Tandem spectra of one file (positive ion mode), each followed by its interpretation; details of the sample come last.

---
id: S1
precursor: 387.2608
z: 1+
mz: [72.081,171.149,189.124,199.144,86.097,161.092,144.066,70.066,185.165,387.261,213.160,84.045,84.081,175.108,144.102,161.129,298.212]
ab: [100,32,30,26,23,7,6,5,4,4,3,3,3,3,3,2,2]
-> Ion C18H35N4O5+, likely [M+H]+ of C18H34N4O5; structure open. Class: Polypeptides. Eluted at 7.8 min.
Candidates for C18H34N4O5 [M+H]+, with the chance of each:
CC(NC(=O)C(NC(=O)C(NC(=O)C(N)C(C)C)C(C)C)C(C)C)C(=O)O (in silico) 0.14
other 0.86
Annotated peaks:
387.261 = C18H35N4O5+ precursor
199.144 = C10H19N2O2+ (C8H16N2O3 lost)
189.124 = C8H17N2O3+ (C10H18N2O2 lost)
185.165 = C10H21N2O+
171.149 = C9H19N2O+
161.092 = C6H13N2O3+
144.066 = C6H10NO3+
86.097 = C5H12N+
72.081 = C4H10N+
70.066 = C4H8N+

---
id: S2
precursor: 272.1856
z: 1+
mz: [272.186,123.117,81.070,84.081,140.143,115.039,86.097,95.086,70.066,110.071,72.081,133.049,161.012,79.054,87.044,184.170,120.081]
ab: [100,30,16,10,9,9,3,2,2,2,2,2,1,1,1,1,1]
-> Ion C14H26NO4+, likely [M+H]+ of C14H25NO4; structure open. Eluted at 7.8 min.
Candidates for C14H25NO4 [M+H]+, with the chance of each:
CC1(C)CC(OC(=O)CCCC(=O)O)CC(C)(C)N1 0.44
COC(=O)CCC(=O)OC1CC(C)(C)NC(C)(C)C1 0.19
CC(CC(=O)OC1CC(C)(C)NC(C)(C)C1)C(=O)O 0.05
other 0.32
Annotated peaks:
272.186 = C14H26NO4+ precursor
140.143 = C9H18N+ (C5H8O4 lost)
133.049 = C5H9O4+ (C9H17N lost)
123.117 = C9H15+ (C5H11NO4 lost)
115.039 = C5H7O3+ (C9H19NO lost)
95.086 = C7H11+ (C7H15NO4 lost)
86.097 = C5H12N+ (C9H14O4 lost)
84.081 = C5H10N+ (C9H16O4 lost)
81.070 = C6H9+ (C8H17NO4 lost)
72.081 = C4H10N+
70.066 = C4H8N+

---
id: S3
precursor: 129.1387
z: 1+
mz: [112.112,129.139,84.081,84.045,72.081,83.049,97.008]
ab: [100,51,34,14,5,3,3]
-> Composition C7H17N2+; not identified further. Possibly formed in the source. Eluted at 7.8 min.
Annotated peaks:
129.139 = C7H17N2+ precursor
112.112 = C7H14N+ (NH3 lost)
84.081 = C5H10N+ (C2H7N lost)
72.081 = C4H10N+ (C3H7N lost)

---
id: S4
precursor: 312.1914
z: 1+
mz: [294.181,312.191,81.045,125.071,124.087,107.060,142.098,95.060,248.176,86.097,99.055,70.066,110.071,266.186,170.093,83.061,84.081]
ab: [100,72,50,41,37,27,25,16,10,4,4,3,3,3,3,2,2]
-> Ion C15H26N3O4+, likely [M+H]+ of C15H25N3O4; structure open. Eluted at 7.8 min.
Candidates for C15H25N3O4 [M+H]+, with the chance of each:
O=C(O)CCCCCCCC(=O)NC(CO)Cc1cnc[nH]1 (in silico) 0.22
other 0.78
Annotated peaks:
312.191 = C15H26N3O4+ precursor
294.181 = C15H24N3O3+ (H2O lost)
248.176 = C14H22N3O+ (CH2O2 + H2O lost)
142.098 = C6H12N3O+ (C9H14O3 lost)
125.071 = C6H9N2O+ (C9H17NO3 lost)
124.087 = C6H10N3+ (C9H16O4 lost)
107.060 = C6H7N2+
99.055 = C4H7N2O+
95.060 = C5H7N2+
86.097 = C5H12N+
81.045 = C4H5N2+

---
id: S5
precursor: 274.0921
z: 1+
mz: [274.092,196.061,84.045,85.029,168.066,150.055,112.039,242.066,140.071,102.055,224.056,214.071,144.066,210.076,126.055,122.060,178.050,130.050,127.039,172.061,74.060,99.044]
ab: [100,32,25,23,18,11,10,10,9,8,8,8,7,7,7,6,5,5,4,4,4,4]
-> Composition C11H16NO7+; not identified further. Class: Carboxylic acids and derivatives. Eluted at 7.9 min.
Candidates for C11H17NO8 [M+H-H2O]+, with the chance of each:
COC(=O)CCC(NC(CCC(=O)O)C(=O)O)C(=O)O (in silico) 0.09
O=C(O)CCCC(NC(CCC(=O)O)C(=O)O)C(=O)O 0.09
other 0.82
Annotated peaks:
274.092 = C11H16NO7+ precursor
242.066 = C10H12NO6+ (CH4O lost)
224.056 = C10H10NO5+ (CH6O2 lost)
214.071 = C9H12NO5+ (C2H4O2 lost)
210.076 = C10H12NO4+ (CH2O2 + H2O lost)
196.061 = C9H10NO4+ (C2H6O3 lost)
178.050 = C9H8NO3+ (C2H8O4 lost)
172.061 = C7H10NO4+ (C4H6O3 lost)
168.066 = C8H10NO3+ (C3H6O4 lost)
150.055 = C8H8NO2+ (C3H8O5 lost)
144.066 = C6H10NO3+ (C5H6O4 lost)
140.071 = C7H10NO2+ (C4H6O5 lost)
130.050 = C5H8NO3+ (C6H8O4 lost)
127.039 = C6H7O3+ (C5H9NO4 lost)
126.055 = C6H8NO2+ (C5H8O5 lost)
122.060 = C7H8NO+ (C4H8O6 lost)
112.039 = C5H6NO2+ (C6H10O5 lost)
102.055 = C4H8NO2+ (C7H8O5 lost)
99.044 = C5H7O2+ (C6H9NO5 lost)
85.029 = C4H5O2+ (C7H11NO5 lost)
84.045 = C4H6NO+ (C7H10O6 lost)
74.060 = C3H8NO+

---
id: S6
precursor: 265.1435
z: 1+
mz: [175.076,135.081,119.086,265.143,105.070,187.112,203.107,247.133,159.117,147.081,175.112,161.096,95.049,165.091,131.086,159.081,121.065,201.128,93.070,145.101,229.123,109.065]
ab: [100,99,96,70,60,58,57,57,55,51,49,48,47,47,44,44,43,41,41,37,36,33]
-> Composition C15H21O4+; not identified further. Eluted at 7.9 min.
Annotated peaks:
265.143 = C15H21O4+ precursor
247.133 = C15H19O3+ (H2O lost)
229.123 = C15H17O2+ (2 H2O lost)
203.107 = C13H15O2+ (C2H6O2 lost)
201.128 = C14H17O+ (CH2O2 + H2O lost)
187.112 = C13H15O+ (C2H6O3 lost)
175.112 = C12H15O+ (C3H6O3 lost)
175.076 = C11H11O2+ (C4H10O2 lost)
165.091 = C10H13O2+ (C5H8O2 lost)
161.096 = C11H13O+ (C4H8O3 lost)
159.117 = C12H15+ (C3H6O4 lost)
159.081 = C11H11O+ (C4H10O3 lost)
147.081 = C10H11O+ (C5H10O3 lost)
145.101 = C11H13+ (C4H8O4 lost)
135.081 = C9H11O+ (C6H10O3 lost)
131.086 = C10H11+ (C5H10O4 lost)
121.065 = C8H9O+ (C7H12O3 lost)
119.086 = C9H11+ (C6H10O4 lost)
109.065 = C7H9O+ (C8H12O3 lost)
105.070 = C8H9+ (C7H12O4 lost)
95.049 = C6H7O+ (C9H14O3 lost)
93.070 = C7H9+ (C8H12O4 lost)

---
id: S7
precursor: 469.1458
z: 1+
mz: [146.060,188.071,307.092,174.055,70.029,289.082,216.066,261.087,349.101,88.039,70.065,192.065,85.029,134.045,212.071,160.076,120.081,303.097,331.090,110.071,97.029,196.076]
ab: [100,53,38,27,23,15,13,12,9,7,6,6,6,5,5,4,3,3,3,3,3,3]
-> Ion C20H25N2O11+, likely [M+H]+ of C20H24N2O11; structure open. Eluted at 7.9 min.
Candidates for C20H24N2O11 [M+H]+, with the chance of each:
O=C(O)CC(NC(=O)CC1C(=O)N(C2OC(CO)C(O)C(O)C2O)c2ccccc21)C(=O)O 0.19
other 0.81
Annotated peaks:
307.092 = C14H15N2O6+ (C6H10O5 lost)
289.082 = C14H13N2O5+ (C6H12O6 lost)
261.087 = C13H13N2O4+
216.066 = C12H10NO3+
212.071 = C13H10NO2+
192.065 = C10H10NO3+
188.071 = C11H10NO2+
174.055 = C10H8NO2+
146.060 = C9H8NO+
134.045 = C4H8NO4+
88.039 = C3H6NO2+
85.029 = C4H5O2+
70.065 = C4H8N+
70.029 = C3H4NO+

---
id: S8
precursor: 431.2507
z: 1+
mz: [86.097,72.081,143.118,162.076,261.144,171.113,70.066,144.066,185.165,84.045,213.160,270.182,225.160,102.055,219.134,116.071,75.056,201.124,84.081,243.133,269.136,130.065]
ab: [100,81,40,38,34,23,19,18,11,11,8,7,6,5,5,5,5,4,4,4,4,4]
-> Ion C19H35N4O7+, likely [M+H]+ of C19H34N4O7; structure open. Eluted at 7.9 min.
Annotated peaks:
270.182 = C13H24N3O3+ (C6H11NO4 lost)
261.144 = C11H21N2O5+ (C8H14N2O2 lost)
243.133 = C11H19N2O4+ (C8H16N2O3 lost)
225.160 = C12H21N2O2+
219.134 = C9H19N2O4+
213.160 = C11H21N2O2+
201.124 = C9H17N2O3+
185.165 = C10H21N2O+
171.113 = C8H15N2O2+
162.076 = C6H12NO4+
144.066 = C6H10NO3+
143.118 = C7H15N2O+
116.071 = C5H10NO2+
102.055 = C4H8NO2+
86.097 = C5H12N+
84.081 = C5H10N+
84.045 = C4H6NO+
75.056 = C2H7N2O+
72.081 = C4H10N+
70.066 = C4H8N+

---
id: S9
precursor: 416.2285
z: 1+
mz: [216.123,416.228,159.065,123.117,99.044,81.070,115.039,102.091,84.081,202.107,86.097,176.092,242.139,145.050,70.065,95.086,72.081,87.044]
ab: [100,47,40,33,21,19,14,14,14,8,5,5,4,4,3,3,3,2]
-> Ion C20H34NO8+, likely [M+H]+ of C20H33NO8; structure open. Eluted at 7.9 min.
Candidates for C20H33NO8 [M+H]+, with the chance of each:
COC(=O)CCC(=O)OCCN1C(C)(C)CC(OC(=O)CCC(=O)O)CC1(C)C (in silico) 0.18
other 0.82
Annotated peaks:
416.228 = C20H34NO8+ precursor
216.123 = C10H18NO4+
202.107 = C9H16NO4+
176.092 = C7H14NO4+
159.065 = C7H11O4+
123.117 = C9H15+
115.039 = C5H7O3+
102.091 = C5H12NO+
99.044 = C5H7O2+
86.097 = C5H12N+
84.081 = C5H10N+
81.070 = C6H9+

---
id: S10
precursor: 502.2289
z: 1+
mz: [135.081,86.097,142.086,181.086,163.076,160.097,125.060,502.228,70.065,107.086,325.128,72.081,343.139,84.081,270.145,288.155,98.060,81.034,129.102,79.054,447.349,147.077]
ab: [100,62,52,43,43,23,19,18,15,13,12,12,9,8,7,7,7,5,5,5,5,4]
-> Best ion formula, uncertain: C23H36NO11+. Eluted at 8.0 min.
Annotated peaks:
502.228 = C23H36NO11+ precursor
343.139 = C16H23O8+ (C7H13NO3 lost)
325.128 = C16H21O7+ (C7H15NO4 lost)
181.086 = C10H13O3+
163.076 = C10H11O2+
160.097 = C7H14NO3+
142.086 = C7H12NO2+
135.081 = C9H11O+
125.060 = C7H9O2+
107.086 = C8H11+
98.060 = C5H8NO+
86.097 = C5H12N+
84.081 = C5H10N+
81.034 = C5H5O+
79.054 = C6H7+
72.081 = C4H10N+
70.065 = C4H8N+

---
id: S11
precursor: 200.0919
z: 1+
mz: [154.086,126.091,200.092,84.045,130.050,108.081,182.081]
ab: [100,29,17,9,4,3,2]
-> Composition C9H14NO4+; not identified further. Class: Carboxylic acids and derivatives. Eluted at 8.0 min.
Annotated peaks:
200.092 = C9H14NO4+ precursor
154.086 = C8H12NO2+ (CH2O2 lost)
126.091 = C7H12NO+ (C2H2O3 lost)
84.045 = C4H6NO+ (C5H8O3 lost)

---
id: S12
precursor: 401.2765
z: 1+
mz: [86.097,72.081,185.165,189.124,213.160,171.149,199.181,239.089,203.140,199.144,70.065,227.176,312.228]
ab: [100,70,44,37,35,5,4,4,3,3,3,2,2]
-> Ion C19H37N4O5+, likely [M+H]+ of C19H36N4O5; structure open. Class: Polypeptides. Eluted at 8.0 min.
Annotated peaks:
213.160 = C11H21N2O2+ (C8H16N2O3 lost)
189.124 = C8H17N2O3+
185.165 = C10H21N2O+
171.149 = C9H19N2O+
86.097 = C5H12N+
72.081 = C4H10N+

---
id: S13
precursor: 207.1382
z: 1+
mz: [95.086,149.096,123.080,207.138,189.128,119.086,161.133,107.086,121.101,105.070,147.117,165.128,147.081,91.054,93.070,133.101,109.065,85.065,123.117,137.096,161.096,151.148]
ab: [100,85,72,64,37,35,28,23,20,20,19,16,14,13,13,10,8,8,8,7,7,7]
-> Composition C13H19O2+; not identified further. Eluted at 8.0 min.
Candidates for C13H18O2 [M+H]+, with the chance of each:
4-Oxo-b-ionone, CC(=O)C=CC1=C(C)C(=O)CCC1(C)C 0.08
3,5,5-trimethyl-4-[(E)-3-oxobut-1-enyl]cyclohex-2-en-1-one, CC(=O)C=CC1C(C)=CC(=O)CC1(C)C 0.05
other 0.87
Annotated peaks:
207.138 = C13H19O2+ precursor
189.128 = C13H17O+ (H2O lost)
165.128 = C11H17O+ (C2H2O lost)
161.133 = C12H17+ (CH2O2 lost)
161.096 = C11H13O+ (C2H6O lost)
151.148 = C11H19+ (C2O2 lost)
149.096 = C10H13O+ (C3H6O lost)
147.117 = C11H15+ (C2H4O2 lost)
147.081 = C10H11O+ (C3H8O lost)
137.096 = C9H13O+ (C4H6O lost)
133.101 = C10H13+ (C3H6O2 lost)
123.117 = C9H15+ (C4H4O2 lost)
123.080 = C8H11O+ (C5H8O lost)
121.101 = C9H13+ (C4H6O2 lost)
119.086 = C9H11+ (C4H8O2 lost)
109.065 = C7H9O+ (C6H10O lost)
107.086 = C8H11+ (C5H8O2 lost)
105.070 = C8H9+ (C5H10O2 lost)
95.086 = C7H11+ (C6H8O2 lost)
93.070 = C7H9+ (C6H10O2 lost)
91.054 = C7H7+ (C6H12O2 lost)
85.065 = C5H9O+ (C8H10O lost)

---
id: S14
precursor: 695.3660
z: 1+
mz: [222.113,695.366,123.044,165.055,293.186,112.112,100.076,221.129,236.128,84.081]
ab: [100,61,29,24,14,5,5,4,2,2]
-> Composition C37H51N4O9+; not identified further. Class: Phenols. Eluted at 8.1 min.
Annotated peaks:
695.366 = C37H51N4O9+ precursor
293.186 = C16H25N2O3+
222.113 = C12H16NO3+
221.129 = C12H17N2O2+
165.055 = C9H9O3+
123.044 = C7H7O2+
112.112 = C7H14N+
100.076 = C5H10NO+

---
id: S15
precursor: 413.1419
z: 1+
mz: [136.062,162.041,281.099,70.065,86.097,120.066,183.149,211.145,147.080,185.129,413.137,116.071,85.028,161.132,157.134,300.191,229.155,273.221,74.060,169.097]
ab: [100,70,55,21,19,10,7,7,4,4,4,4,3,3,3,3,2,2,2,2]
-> C15H20N6O8, [M+H]+: N6-Threonylcarbamoyladenosine or an isomer (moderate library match). CC(O)C(NC(=O)Nc1ncnc2c1ncn2C1OC(CO)C(O)C1O)C(=O)O. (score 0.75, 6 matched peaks). Eluted at 8.1 min.
Annotated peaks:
281.099 = C10H13N6O4+ (C5H8O4 lost)
162.041 = C6H4N5O+
136.062 = C5H6N5+
120.066 = C4H10NO3+
85.028 = C4H5O2+
74.060 = C3H8NO+

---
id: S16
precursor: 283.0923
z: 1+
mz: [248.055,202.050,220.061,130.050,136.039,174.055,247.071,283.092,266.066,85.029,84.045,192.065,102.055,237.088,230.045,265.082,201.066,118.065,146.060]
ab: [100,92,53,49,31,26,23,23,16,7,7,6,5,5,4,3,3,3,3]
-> Composition C12H15N2O6+; not identified further. Class: Carboxylic acids and derivatives. Eluted at 8.1 min.
Annotated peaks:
283.092 = C12H15N2O6+ precursor
266.066 = C12H12NO6+ (NH3 lost)
248.055 = C12H10NO5+ (H2O + NH3 lost)
247.071 = C12H11N2O4+ (2 H2O lost)
237.088 = C11H13N2O4+ (CH2O2 lost)
230.045 = C12H8NO4+ (2 H2O + NH3 lost)
220.061 = C11H10NO4+ (CH5NO2 lost)
202.050 = C11H8NO3+ (CH7NO3 lost)
192.065 = C10H10NO3+ (C2H5NO3 lost)
174.055 = C10H8NO2+ (C2H7NO4 lost)
136.039 = C7H6NO2+ (C5H9NO4 lost)
130.050 = C5H8NO3+ (C7H7NO3 lost)
102.055 = C4H8NO2+ (C8H7NO4 lost)
85.029 = C4H5O2+ (C8H10N2O4 lost)
84.045 = C4H6NO+ (C8H9NO5 lost)

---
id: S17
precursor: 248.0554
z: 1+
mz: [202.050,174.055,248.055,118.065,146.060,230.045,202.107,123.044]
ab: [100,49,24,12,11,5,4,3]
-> Composition C12H10NO5+; not identified further. May be an in-source fragment of S16. Eluted at 8.1 min.
Annotated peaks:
248.055 = C12H10NO5+ precursor
230.045 = C12H8NO4+ (H2O lost)
202.050 = C11H8NO3+ (CH2O2 lost)
174.055 = C10H8NO2+ (C2H2O3 lost)
146.060 = C9H8NO+ (C3H2O4 lost)
118.065 = C8H8N+ (C4H2O5 lost)

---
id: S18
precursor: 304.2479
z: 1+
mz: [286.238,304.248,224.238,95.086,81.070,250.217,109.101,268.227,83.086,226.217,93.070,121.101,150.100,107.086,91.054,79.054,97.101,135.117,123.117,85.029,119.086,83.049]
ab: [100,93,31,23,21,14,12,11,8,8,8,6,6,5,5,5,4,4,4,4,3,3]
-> Ion C16H34NO4+, likely [M+H]+ of C16H33NO4; structure open. Eluted at 8.1 min.
Annotated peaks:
304.248 = C16H34NO4+ precursor
286.238 = C16H32NO3+ (H2O lost)
268.227 = C16H30NO2+ (2 H2O lost)
250.217 = C16H28NO+ (3 H2O lost)
226.217 = C14H28NO+ (C2H6O3 lost)
224.238 = C15H30N+ (CH4O4 lost)
121.101 = C9H13+ (C7H21NO4 lost)
109.101 = C8H13+ (C8H21NO4 lost)
107.086 = C8H11+ (C8H23NO4 lost)
97.101 = C7H13+
95.086 = C7H11+
93.070 = C7H9+
91.054 = C7H7+
83.086 = C6H11+
81.070 = C6H9+
79.054 = C6H7+

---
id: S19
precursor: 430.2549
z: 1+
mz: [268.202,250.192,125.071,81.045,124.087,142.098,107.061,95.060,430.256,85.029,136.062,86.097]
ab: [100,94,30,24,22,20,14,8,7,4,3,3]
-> Ion C20H36N3O7+, likely [M+H]+ of C20H35N3O7; structure open. Class: Fatty Acyls. Eluted at 8.1 min.
Candidates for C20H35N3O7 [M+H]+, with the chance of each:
CCCCCCCC(=O)NC(COC1OC(CO)C(O)C(O)C1O)Cc1cnc[nH]1 (in silico) 0.22
other 0.78
Annotated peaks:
430.256 = C20H36N3O7+ precursor
268.202 = C14H26N3O2+ (C6H10O5 lost)
250.192 = C14H24N3O+ (C6H12O6 lost)
142.098 = C6H12N3O+
125.071 = C6H9N2O+
124.087 = C6H10N3+
107.061 = C6H7N2+
95.060 = C5H7N2+
85.029 = C4H5O2+
81.045 = C4H5N2+

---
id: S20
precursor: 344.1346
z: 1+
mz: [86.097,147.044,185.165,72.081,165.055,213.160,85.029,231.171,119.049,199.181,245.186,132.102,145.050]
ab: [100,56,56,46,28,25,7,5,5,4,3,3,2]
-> Composition C15H22NO8+; not identified further. Eluted at 8.1 min.
Annotated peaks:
165.055 = C9H9O3+ (C6H13NO5 lost)
147.044 = C9H7O2+ (C6H15NO6 lost)
119.049 = C8H7O+
85.029 = C4H5O2+

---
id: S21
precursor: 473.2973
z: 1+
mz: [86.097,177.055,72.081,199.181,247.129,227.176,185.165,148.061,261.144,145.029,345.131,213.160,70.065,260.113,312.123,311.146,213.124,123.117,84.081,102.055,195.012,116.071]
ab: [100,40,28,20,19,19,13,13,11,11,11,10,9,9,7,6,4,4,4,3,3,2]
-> Ion C22H41N4O7+, likely [M+H]+ of C22H40N4O7; structure open. Eluted at 8.2 min.
Annotated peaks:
261.144 = C11H21N2O5+
260.113 = C11H18NO6+
247.129 = C10H19N2O5+
227.176 = C12H23N2O2+
213.160 = C11H21N2O2+
213.124 = C10H17N2O3+
199.181 = C11H23N2O+
185.165 = C10H21N2O+
177.055 = C10H9O3+
148.061 = C5H10NO4+
145.029 = C9H5O2+
123.117 = C9H15+
86.097 = C5H12N+
72.081 = C4H10N+
70.065 = C4H8N+

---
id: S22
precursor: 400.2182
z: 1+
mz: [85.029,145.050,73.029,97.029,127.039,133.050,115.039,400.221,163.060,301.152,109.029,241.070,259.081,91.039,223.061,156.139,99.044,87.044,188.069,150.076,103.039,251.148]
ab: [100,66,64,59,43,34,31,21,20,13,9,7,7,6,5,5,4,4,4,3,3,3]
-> Ion C16H34NO10+, likely [M+NH4]+ of C16H30O10; structure open. Class: Fatty Acyls. Eluted at 8.2 min.
Candidates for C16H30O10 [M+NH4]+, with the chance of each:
CC(C)CCOC1OC(COC2OCC(O)C(O)C2O)C(O)C(O)C1O 0.10
CCCCCOC1OC(COC2OCC(O)C(O)C2O)C(O)C(O)C1O (in silico) 0.08
other 0.82
Annotated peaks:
400.221 = C16H34NO10+ precursor
301.152 = C14H23NO6+•
163.060 = C6H11O5+
156.139 = C9H18NO+
145.050 = C6H9O4+
133.050 = C5H9O4+
127.039 = C6H7O3+
115.039 = C5H7O3+
109.029 = C6H5O2+
97.029 = C5H5O2+
91.039 = C3H7O3+
85.029 = C4H5O2+
73.029 = C3H5O2+

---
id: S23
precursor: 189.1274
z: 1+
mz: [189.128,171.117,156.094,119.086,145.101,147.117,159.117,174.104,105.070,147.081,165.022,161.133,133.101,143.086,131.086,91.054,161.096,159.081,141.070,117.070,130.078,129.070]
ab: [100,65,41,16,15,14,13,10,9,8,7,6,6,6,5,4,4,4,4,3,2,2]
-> Composition C13H17O+; not identified further. Eluted at 8.2 min.
Annotated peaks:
189.128 = C13H17O+ precursor
174.104 = C12H14O+•
171.117 = C13H15+ (H2O lost)
161.133 = C12H17+ (CO lost)
161.096 = C11H13O+ (C2H4 lost)
159.117 = C12H15+ (CH2O lost)
159.081 = C11H11O+ (C2H6 lost)
156.094 = C12H12+•
147.117 = C11H15+ (C2H2O lost)
147.081 = C10H11O+ (C3H6 lost)
145.101 = C11H13+ (C2H4O lost)
143.086 = C11H11+ (C2H6O lost)
141.070 = C11H9+ (C2H8O lost)
133.101 = C10H13+ (C3H4O lost)
131.086 = C10H11+ (C3H6O lost)
119.086 = C9H11+ (C4H6O lost)
117.070 = C9H9+ (C4H8O lost)
105.070 = C8H9+ (C5H8O lost)
91.054 = C7H7+ (C6H10O lost)

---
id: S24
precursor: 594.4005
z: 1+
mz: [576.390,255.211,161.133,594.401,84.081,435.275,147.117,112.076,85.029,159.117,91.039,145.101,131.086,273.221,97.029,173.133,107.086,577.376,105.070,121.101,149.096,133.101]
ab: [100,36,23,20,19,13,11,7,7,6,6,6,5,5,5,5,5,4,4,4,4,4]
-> Ion C33H56NO8+, likely [M+H]+ of C33H55NO8; structure open. Class: Steroids and steroid derivatives. Eluted at 8.2 min.
Candidates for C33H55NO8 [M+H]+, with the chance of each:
CC1CNC2(OC3CC4C5CCC6CC(OC7OC(CO)C(O)C(O)C7O)CCC6(C)C5CCC4(C)C3C2C)C(O)C1 (in silico) 0.12
other 0.88
Annotated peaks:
594.401 = C33H56NO8+ precursor
577.376 = C33H53O8+ (NH3 lost)
576.390 = C33H54NO7+ (H2O lost)
435.275 = C25H39O6+ (C8H17NO2 lost)
273.221 = C19H29O+
255.211 = C19H27+
173.133 = C13H17+
161.133 = C12H17+
159.117 = C12H15+
147.117 = C11H15+
145.101 = C11H13+
131.086 = C10H11+
121.101 = C9H13+
112.076 = C6H10NO+
107.086 = C8H11+
105.070 = C8H9+
97.029 = C5H5O2+
91.039 = C3H7O3+
85.029 = C4H5O2+
84.081 = C5H10N+

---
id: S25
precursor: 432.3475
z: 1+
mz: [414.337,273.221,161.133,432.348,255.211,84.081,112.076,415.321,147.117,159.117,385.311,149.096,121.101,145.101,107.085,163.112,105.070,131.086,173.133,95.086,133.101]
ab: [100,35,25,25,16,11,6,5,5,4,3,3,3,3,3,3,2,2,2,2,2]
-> Ion C27H46NO3+, likely [M+H]+ of C27H45NO3; structure open. Eluted at 8.2 min.
Candidates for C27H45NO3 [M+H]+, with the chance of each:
CC1CNC2(OC3CC4C5CCC6CC(O)CCC6(C)C5CCC4(C)C3C2C)C(O)C1 0.10
other 0.90
Annotated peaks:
432.348 = C27H46NO3+ precursor
415.321 = C27H43O3+ (NH3 lost)
414.337 = C27H44NO2+ (H2O lost)
273.221 = C19H29O+ (C8H17NO2 lost)
255.211 = C19H27+ (C8H19NO3 lost)
161.133 = C12H17+
147.117 = C11H15+
112.076 = C6H10NO+
84.081 = C5H10N+

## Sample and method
Organism or sample type: Solanum lycopersicum
MS platform: Q Exactive
Sample metadata: method: Scherzo column, positive ESI, Q Exactive; material: Placenta; extract: methanol-water (1:1)
Dataset: Tomato Endophyte Positive Mode
Tags: Tomato, Endophyte
